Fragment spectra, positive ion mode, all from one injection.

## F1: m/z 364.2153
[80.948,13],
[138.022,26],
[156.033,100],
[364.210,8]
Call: Peaks explained: 156.033 C3H10NO4S+, 138.022 C3H8NO3S+. Level 3: related to FA 14:1 amide of taurine, with +CH2O (+30.0106 Da). That gives C17H33NO5S ([M+H]+). The scaffold is a hypothesis. Observed at 3.6 min.

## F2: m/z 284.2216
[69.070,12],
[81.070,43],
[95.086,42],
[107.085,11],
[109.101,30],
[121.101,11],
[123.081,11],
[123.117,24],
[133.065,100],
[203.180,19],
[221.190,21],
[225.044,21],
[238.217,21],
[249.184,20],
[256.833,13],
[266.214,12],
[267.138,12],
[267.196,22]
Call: Fragments: 267.196 C16H27O3+, 133.065 C9H9O+, 123.117 C9H15+, 109.101 C8H13+, 95.086 C7H11+, 81.070 C6H9+. Ion formula C16H30NO3+; adduct and structure open. Observed at 3.6 min.

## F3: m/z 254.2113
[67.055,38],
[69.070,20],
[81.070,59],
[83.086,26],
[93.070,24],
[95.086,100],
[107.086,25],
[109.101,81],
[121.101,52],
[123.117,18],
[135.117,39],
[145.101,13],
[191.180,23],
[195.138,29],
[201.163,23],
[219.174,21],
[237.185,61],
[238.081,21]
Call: Ion formula C15H28NO2+; adduct and structure open. Observed at 3.7 min.

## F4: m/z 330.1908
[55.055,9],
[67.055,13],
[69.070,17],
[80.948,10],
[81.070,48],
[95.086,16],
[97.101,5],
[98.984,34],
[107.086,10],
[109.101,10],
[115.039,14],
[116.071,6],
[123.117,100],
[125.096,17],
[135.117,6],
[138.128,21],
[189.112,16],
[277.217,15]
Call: Fragments: 123.117 C9H15+, 81.070 C6H9+. C16H28NO6+; most likely C16H27NO6 as [M+H]+. No structure assigned. Likely class: Fatty Acyls. Observed at 3.7 min.

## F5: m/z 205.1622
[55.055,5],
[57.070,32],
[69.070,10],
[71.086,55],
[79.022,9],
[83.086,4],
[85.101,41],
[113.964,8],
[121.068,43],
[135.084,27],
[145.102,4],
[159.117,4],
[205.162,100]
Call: Fragment formulas: 121.068 C5H13OS+, 71.086 C5H11+. C11H25OS+; most likely C11H24OS as [M+H]+. No structure assigned. Observed at 3.7 min.

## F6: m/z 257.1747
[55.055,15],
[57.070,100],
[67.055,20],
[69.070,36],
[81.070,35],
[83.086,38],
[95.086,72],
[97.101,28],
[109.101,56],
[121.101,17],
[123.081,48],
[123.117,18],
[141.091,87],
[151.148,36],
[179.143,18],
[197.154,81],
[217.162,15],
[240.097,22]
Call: Peaks explained: 197.154 C12H21O2+, 141.091 C8H13O2+, 123.081 C8H11O+, 109.101 C8H13+, 95.086 C7H11+, 57.070 C4H9+. C14H25O4+; most likely C14H24O4 as [M+H]+. No structure assigned. Observed at 3.8 min.

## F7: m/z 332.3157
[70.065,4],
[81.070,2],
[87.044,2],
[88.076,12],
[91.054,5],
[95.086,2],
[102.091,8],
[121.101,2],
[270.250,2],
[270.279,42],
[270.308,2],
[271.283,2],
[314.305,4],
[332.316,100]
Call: Fragments: 270.279 C17H36NO+, 102.091 C5H12NO+, 91.054 C7H7+, 88.076 C4H10NO+. Ion formula C19H42NO3+; adduct and structure open. Likely class: Organonitrogen compounds. Observed at 3.8 min.

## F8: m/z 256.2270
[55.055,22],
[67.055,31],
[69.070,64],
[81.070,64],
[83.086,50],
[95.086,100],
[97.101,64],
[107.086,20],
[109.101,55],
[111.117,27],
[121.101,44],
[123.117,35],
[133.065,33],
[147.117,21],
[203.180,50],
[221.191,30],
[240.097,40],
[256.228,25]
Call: Fragment formulas: 109.101 C8H13+, 97.101 C7H13+, 95.086 C7H11+, 83.086 C6H11+, 81.070 C6H9+, 69.070 C5H9+. Ion formula C15H30NO2+; adduct and structure open. Observed at 3.8 min.

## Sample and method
Source given for the study: environmental samples
Instrument: Q Exactive
Preparation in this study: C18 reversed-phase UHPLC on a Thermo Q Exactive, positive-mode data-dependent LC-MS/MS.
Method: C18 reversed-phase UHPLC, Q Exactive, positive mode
Dataset: EMP 500 Metabolomics
